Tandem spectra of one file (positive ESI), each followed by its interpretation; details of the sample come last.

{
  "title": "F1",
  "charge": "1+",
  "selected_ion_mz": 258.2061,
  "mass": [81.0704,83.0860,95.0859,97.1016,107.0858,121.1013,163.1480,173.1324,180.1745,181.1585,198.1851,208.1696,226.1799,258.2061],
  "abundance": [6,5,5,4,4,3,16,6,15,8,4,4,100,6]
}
Ion C14H28NO3+, likely [M+H]+ of C14H27NO3; structure open. It comes off at 512 s.
Candidates for C14H27NO3 [M+H]+, with the chance of each: 0.09 COC(=O)CCCCCCCCCCCC(N)=O (in silico) | 0.03 14-amino-14-oxotetradecanoic acid, NC(=O)CCCCCCCCCCCCC(=O)O (in silico) | 0.88 something else

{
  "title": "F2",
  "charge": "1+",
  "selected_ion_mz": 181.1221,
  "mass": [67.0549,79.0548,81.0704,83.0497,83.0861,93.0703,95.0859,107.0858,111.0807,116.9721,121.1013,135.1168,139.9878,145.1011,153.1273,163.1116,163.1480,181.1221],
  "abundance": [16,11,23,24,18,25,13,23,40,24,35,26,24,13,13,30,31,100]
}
The ion is C11H17O2+. It comes off at 513 s.

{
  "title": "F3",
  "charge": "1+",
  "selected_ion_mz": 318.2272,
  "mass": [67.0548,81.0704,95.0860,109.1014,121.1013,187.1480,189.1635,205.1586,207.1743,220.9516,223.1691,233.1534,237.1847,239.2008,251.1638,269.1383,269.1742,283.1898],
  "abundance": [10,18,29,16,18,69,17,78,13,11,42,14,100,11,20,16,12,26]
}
Ion C16H32NO5+, likely [M+NH4]+ of C16H28O5; structure open. It comes off at 513 s.

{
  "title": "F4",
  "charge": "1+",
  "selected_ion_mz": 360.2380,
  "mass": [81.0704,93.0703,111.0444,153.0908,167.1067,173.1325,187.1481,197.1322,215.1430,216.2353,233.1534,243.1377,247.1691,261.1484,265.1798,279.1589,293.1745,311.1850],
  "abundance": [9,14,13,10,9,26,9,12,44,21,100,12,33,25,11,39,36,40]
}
The ion is C18H34NO6+. It comes off at 513 s.

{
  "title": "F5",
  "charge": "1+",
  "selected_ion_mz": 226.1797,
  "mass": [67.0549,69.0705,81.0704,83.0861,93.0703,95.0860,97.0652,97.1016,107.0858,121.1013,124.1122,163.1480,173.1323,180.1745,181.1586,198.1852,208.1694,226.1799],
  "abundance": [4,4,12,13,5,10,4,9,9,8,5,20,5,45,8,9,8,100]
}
The ion is C13H24NO2+. It comes off at 514 s.

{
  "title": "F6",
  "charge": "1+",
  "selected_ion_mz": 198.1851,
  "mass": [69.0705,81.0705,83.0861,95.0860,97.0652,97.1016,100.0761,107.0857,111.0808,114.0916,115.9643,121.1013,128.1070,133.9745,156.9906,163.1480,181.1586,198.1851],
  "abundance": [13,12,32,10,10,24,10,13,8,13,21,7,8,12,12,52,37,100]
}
The ion is C12H24NO+. It comes off at 514 s.

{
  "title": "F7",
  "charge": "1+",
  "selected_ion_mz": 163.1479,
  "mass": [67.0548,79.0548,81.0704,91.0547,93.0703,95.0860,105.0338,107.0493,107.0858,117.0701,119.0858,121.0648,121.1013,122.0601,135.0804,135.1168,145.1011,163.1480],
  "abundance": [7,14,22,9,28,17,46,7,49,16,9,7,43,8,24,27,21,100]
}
The ion is C12H19+. It comes off at 514 s.

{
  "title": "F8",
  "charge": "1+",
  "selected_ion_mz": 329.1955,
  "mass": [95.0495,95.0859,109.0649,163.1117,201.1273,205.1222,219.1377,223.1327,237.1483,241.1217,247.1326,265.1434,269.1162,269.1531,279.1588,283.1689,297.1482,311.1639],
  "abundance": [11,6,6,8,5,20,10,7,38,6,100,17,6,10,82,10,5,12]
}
Ion C17H29O6+, likely [M+H]+ of C17H28O6; structure open. It comes off at 515 s.

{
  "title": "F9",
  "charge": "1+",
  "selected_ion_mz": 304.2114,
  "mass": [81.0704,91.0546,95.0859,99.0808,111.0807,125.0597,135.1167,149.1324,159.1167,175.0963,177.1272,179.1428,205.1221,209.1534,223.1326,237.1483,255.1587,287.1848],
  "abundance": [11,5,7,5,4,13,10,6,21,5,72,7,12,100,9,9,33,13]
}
Ion C15H30NO5+, likely [M+NH4]+ of C15H26O5; structure open. It comes off at 517 s.

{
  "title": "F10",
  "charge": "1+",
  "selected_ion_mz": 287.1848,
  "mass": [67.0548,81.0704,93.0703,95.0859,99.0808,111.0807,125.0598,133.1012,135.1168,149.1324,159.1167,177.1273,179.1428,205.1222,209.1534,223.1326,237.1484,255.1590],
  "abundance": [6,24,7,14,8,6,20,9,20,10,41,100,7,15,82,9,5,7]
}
Ion C15H27O5+, likely [M+H]+ of C15H26O5; structure open. It comes off at 517 s.

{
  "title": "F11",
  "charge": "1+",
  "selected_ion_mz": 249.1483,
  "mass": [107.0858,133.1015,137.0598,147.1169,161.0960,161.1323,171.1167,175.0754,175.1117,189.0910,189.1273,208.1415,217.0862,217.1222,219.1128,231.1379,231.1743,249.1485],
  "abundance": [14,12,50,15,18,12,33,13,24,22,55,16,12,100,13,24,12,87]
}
The ion is C15H21O3+. It comes off at 519 s.

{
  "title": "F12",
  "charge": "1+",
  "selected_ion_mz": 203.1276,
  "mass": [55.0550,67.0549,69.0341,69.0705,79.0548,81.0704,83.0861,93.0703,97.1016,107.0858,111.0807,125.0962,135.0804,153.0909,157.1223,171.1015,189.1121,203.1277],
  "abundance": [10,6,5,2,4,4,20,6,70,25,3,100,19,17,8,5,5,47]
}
The ion is C10H19O4+. Possibly formed in the source. It comes off at 519 s.

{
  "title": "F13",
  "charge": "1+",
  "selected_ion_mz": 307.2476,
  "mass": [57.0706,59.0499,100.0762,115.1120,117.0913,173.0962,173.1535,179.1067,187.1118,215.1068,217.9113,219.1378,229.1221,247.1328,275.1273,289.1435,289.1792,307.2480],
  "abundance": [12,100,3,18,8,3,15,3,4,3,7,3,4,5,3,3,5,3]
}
Ion C16H35O5+, likely [M+H]+ of C16H34O5; structure open. It comes off at 519 s.
Candidates for C16H34O5 [M+H]+, with the chance of each: 0.18 3-[3-[3-(3-butoxypropoxy)propoxy]propoxy]propan-1-ol, CCCCOCCCOCCCOCCCOCCCO | 0.13 CCCCOCC(C)OCC(C)OCC(C)OCC(C)O | 0.69 something else

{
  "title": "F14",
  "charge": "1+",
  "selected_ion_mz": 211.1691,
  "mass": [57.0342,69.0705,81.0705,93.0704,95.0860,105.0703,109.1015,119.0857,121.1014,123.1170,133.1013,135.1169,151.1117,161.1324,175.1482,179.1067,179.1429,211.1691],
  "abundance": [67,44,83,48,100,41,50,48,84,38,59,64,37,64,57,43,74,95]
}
The ion is C13H23O2+. It comes off at 520 s.

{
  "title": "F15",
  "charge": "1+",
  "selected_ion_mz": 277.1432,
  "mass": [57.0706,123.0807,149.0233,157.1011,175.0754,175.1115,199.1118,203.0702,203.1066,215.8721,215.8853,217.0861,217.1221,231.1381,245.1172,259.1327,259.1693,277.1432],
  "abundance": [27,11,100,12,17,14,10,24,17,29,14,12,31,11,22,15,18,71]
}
The ion is C16H21O4+. It comes off at 522 s.

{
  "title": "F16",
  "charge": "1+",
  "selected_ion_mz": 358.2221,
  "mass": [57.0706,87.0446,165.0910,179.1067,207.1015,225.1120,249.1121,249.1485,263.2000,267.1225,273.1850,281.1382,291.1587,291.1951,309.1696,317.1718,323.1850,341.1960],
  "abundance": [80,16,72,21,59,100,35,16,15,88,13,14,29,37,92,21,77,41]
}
Ion C18H32NO6+, likely [M+NH4]+ of C18H28O6; structure open. It comes off at 526 s.

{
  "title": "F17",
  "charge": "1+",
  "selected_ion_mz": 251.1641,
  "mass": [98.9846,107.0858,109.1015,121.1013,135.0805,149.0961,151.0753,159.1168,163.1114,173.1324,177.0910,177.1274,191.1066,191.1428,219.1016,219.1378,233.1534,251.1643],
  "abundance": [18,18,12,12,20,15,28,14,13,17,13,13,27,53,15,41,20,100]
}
Ion C15H23O3+, likely [M+H]+ of C15H22O3; structure open. It comes off at 526 s.

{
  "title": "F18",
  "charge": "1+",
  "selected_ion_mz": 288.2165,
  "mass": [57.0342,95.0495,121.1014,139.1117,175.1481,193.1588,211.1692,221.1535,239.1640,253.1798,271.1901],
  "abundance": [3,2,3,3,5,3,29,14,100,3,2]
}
The ion is C15H30NO4+. It comes off at 527 s.

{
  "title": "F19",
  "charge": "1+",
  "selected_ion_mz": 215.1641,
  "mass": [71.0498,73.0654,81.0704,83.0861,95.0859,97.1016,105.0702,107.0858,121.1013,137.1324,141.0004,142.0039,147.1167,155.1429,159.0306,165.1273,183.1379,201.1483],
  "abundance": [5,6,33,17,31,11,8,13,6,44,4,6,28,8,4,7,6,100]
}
Ion C12H23O3+, likely [M+H]+ of C12H22O3; structure open. It comes off at 528 s.

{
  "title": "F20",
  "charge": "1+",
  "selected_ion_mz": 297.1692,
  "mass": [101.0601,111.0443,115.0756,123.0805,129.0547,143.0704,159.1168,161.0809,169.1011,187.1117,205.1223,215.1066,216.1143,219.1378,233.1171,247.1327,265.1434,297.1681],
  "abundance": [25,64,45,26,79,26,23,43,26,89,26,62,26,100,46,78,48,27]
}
Ion C16H25O5+, likely [M+H]+ of C16H24O5; structure open. It comes off at 529 s.

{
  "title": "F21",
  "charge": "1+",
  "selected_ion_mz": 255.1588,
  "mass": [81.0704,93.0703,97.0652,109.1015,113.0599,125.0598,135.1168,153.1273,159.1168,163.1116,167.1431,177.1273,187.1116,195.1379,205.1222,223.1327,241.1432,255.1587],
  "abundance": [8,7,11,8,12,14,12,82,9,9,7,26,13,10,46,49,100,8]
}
The ion is C14H23O4+. It comes off at 530 s.

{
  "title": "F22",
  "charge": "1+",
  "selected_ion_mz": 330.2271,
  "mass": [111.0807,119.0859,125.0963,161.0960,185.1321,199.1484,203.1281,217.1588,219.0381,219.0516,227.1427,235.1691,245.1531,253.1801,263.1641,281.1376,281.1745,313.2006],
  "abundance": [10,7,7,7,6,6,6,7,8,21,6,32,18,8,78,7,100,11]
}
Ion C17H32NO5+, likely [M+NH4]+ of C17H28O5; structure open. It comes off at 530 s.

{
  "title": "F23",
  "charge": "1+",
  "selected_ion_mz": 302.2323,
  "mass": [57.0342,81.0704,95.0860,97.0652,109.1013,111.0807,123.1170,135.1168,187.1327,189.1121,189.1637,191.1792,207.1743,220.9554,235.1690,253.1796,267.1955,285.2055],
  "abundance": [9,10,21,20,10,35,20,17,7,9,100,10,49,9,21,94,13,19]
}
The ion is C16H32NO4+. It comes off at 533 s.

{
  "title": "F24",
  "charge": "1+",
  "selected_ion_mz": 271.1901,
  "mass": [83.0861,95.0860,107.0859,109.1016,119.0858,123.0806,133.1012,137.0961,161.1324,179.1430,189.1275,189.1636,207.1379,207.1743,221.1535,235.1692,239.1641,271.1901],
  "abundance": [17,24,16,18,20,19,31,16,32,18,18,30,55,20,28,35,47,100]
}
Ion C15H27O4+, likely [M+H]+ of C15H26O4; structure open. It comes off at 534 s.

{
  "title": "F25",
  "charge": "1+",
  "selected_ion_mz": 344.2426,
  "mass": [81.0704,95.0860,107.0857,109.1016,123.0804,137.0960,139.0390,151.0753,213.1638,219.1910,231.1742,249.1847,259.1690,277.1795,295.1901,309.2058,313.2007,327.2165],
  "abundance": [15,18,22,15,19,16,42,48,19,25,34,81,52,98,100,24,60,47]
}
The ion is C18H34NO5+. It comes off at 535 s.

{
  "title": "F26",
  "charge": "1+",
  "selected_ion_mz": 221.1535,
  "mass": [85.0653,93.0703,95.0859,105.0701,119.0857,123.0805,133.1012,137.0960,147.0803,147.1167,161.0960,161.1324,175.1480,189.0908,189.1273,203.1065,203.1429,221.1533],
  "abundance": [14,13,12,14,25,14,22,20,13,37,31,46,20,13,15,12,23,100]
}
The ion is C14H21O2+. It comes off at 536 s.

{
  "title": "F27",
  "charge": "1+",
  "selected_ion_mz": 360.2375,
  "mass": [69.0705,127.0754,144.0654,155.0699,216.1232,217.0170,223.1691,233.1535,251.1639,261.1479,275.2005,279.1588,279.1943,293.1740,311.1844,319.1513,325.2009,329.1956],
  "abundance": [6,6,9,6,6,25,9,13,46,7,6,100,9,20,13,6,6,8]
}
Ion C18H34NO6+, likely [M+NH4]+ of C18H30O6; structure open. It comes off at 537 s.

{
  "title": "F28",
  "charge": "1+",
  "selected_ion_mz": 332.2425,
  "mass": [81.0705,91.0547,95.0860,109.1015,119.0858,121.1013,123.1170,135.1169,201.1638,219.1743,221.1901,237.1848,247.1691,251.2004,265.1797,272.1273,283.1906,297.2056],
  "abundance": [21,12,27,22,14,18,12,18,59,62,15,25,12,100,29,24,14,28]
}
Ion C17H34NO5+, likely [M+NH4]+ of C17H30O5; structure open. It comes off at 538 s.

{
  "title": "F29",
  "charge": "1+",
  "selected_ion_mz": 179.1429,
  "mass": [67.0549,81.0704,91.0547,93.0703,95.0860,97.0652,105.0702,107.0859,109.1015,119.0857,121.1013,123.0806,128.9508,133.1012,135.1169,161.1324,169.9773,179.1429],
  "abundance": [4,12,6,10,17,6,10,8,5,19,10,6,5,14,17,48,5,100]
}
The ion is C12H19O+. It comes off at 539 s.

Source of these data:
Source given for the study: environmental samples
Study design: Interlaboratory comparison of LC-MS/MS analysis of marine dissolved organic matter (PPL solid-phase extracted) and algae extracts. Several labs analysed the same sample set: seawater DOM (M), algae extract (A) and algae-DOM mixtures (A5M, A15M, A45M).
Material: algae extract 5% in marine DOM
Extract: PPL solid-phase extraction
Method: laboratory 8
Data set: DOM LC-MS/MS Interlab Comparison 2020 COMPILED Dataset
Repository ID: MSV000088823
